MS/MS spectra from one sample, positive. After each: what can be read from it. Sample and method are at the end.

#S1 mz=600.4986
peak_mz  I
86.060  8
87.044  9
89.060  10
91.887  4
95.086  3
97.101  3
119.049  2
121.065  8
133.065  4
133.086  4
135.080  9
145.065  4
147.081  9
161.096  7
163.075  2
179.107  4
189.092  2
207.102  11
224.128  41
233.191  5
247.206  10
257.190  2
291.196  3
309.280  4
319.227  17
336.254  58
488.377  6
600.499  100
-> Ion formula C38H66NO4+; adduct and structure open. tR 7.6 min.
Annotated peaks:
86.060: C4H8NO+
87.044: C4H7O2+
95.086: C7H11+
97.101: C7H13+
121.065: C8H9O+
133.065: C9H9O+
135.080: C9H11O+
145.065: C10H9O+
147.081: C10H11O+
161.096: C11H13O+
163.075: C10H11O2+
179.107: C11H15O2+
207.102: C12H15O3+
224.128: C12H18NO3+
233.191: C16H25O+
247.206: C17H27O+
291.196: C18H27O3+
309.280: C20H37O2+
319.227: C20H31O3+
336.254: C20H34NO3+
600.499: C38H66NO4+ (precursor)

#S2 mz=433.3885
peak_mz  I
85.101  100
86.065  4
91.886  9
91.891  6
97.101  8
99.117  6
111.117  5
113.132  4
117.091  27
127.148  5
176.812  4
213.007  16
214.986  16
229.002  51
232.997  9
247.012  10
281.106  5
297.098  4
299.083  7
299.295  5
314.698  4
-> Ion formula C25H53O5+; adduct and structure open. This ion alone may not settle the call. tR 7.7 min.
Annotated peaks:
85.101: C6H13+
97.101: C7H13+
99.117: C7H15+
111.117: C8H15+
113.132: C8H17+
117.091: C6H13O2+
127.148: C9H19+
299.295: C19H39O2+

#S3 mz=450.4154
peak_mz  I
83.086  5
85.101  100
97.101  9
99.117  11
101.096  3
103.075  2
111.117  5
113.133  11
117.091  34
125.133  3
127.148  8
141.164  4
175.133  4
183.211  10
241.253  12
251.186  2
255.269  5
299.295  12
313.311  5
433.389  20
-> C25H56NO5+; most likely C25H52O5 as [M+NH4]+. No structure assigned. Class: Organooxygen compounds. tR 7.7 min.
Annotated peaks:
83.086: C6H11+
85.101: C6H13+
97.101: C7H13+
99.117: C7H15+
111.117: C8H15+
113.133: C8H17+
117.091: C6H13O2+
127.148: C9H19+
175.133: C9H19O3+
183.211: C13H27+
241.253: C16H33O+
433.389: C25H53O5+ (loss of NH3)
Possible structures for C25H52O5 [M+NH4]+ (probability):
CCCCCCCCCCCCCOCC(C)OCC(C)OCC(C)OCC(C)O (in silico): 0.17
CC(C)CCCCCCCCCCOCC(C)OCC(C)OCC(C)OCC(C)O (in silico): 0.03
something else: 0.80

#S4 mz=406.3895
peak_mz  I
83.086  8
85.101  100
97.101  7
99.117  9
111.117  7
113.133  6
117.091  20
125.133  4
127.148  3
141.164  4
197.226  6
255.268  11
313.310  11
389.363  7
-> C23H52NO4+; most likely C23H48O4 as [M+NH4]+. No structure assigned. tR 7.7 min.
Annotated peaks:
83.086: C6H11+
85.101: C6H13+
97.101: C7H13+
99.117: C7H15+
111.117: C8H15+
113.133: C8H17+
117.091: C6H13O2+
125.133: C9H17+
141.164: C10H21+
197.226: C14H29+
313.310: C20H41O2+ (loss of C3H11NO2)
389.363: C23H49O4+ (loss of NH3)
Possible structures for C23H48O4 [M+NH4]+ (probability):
CCCCCCCCCCCCCCOCC(C)OCC(C)OCC(C)O: 0.23
2-[2-(2-tetradecoxypropoxy)propoxy]propan-1-ol, CCCCCCCCCCCCCCOC(C)COC(C)COC(C)CO: 0.03
something else: 0.74

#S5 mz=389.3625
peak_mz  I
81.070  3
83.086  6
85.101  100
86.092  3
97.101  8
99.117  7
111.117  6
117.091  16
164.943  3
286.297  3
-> C23H49O4+; most likely C23H48O4 as [M+H]+. No structure assigned. tR 7.7 min.
Annotated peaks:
83.086: C6H11+
85.101: C6H13+
97.101: C7H13+
99.117: C7H15+
111.117: C8H15+
117.091: C6H13O2+
Possible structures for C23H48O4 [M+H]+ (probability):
CCCCCCCCCCCCCCOCC(C)OCC(C)OCC(C)O: 0.06
2-[2-(2-heptadecoxyethoxy)ethoxy]ethanol, CCCCCCCCCCCCCCCCCOCCOCCOCCO: 0.04
something else: 0.90

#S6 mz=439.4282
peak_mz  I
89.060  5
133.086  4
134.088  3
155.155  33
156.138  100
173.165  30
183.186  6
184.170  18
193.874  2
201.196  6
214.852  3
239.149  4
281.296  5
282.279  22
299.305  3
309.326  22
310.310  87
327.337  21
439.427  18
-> C27H55N2O2+; most likely C27H54N2O2 as [M+H]+. No structure assigned. tR 8.0 min.
Annotated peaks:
155.155: C9H19N2+
156.138: C9H18NO+
173.165: C9H21N2O+
183.186: C11H23N2+
184.170: C11H22NO+
201.196: C11H25N2O+
281.296: C18H37N2+
282.279: C18H36NO+
309.326: C20H41N2+
310.310: C20H40NO+
327.337: C20H43N2O+
439.427: C27H55N2O2+ (precursor)

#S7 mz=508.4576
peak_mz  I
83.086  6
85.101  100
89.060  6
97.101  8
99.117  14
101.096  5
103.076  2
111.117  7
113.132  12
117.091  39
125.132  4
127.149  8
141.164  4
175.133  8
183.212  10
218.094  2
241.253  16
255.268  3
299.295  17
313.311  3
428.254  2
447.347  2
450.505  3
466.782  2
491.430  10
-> C28H62NO6+; most likely C28H58O6 as [M+NH4]+. No structure assigned. Class: Organooxygen compounds. tR 8.1 min.
Annotated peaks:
83.086: C6H11+
85.101: C6H13+
97.101: C7H13+
99.117: C7H15+
101.096: C6H13O+
111.117: C8H15+
113.132: C8H17+
117.091: C6H13O2+
127.149: C9H19+
141.164: C10H21+
175.133: C9H19O3+
183.212: C13H27+
241.253: C16H33O+
491.430: C28H59O6+ (loss of NH3)
Possible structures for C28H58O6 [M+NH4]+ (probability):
CCCCCCCCCCCCCOCC(C)OCC(C)OCC(C)OCC(C)OCC(C)O (in silico): 0.17
something else: 0.83

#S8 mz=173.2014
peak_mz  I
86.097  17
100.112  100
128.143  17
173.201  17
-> C10H25N2+; most likely C10H24N2 as [M+H]+. No structure assigned. Class: Organonitrogen compounds. tR 8.1 min.
Annotated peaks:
86.097: C5H12N+ (loss of C5H13N)
100.112: C6H14N+ (loss of C4H11N)
128.143: C8H18N+ (loss of C2H7N)
173.201: C10H25N2+ (precursor)
Possible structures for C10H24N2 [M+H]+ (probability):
1-N,1-N,3-N-triethylbutane-1,3-diamine, CCNC(C)CCN(CC)CC: 0.13
something else: 0.87

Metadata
Acquired on: Q Exactive
Study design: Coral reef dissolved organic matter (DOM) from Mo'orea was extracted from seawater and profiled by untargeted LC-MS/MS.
Run type: blank
Method: Q Exactive LC-MS/MS, PPL extract
Data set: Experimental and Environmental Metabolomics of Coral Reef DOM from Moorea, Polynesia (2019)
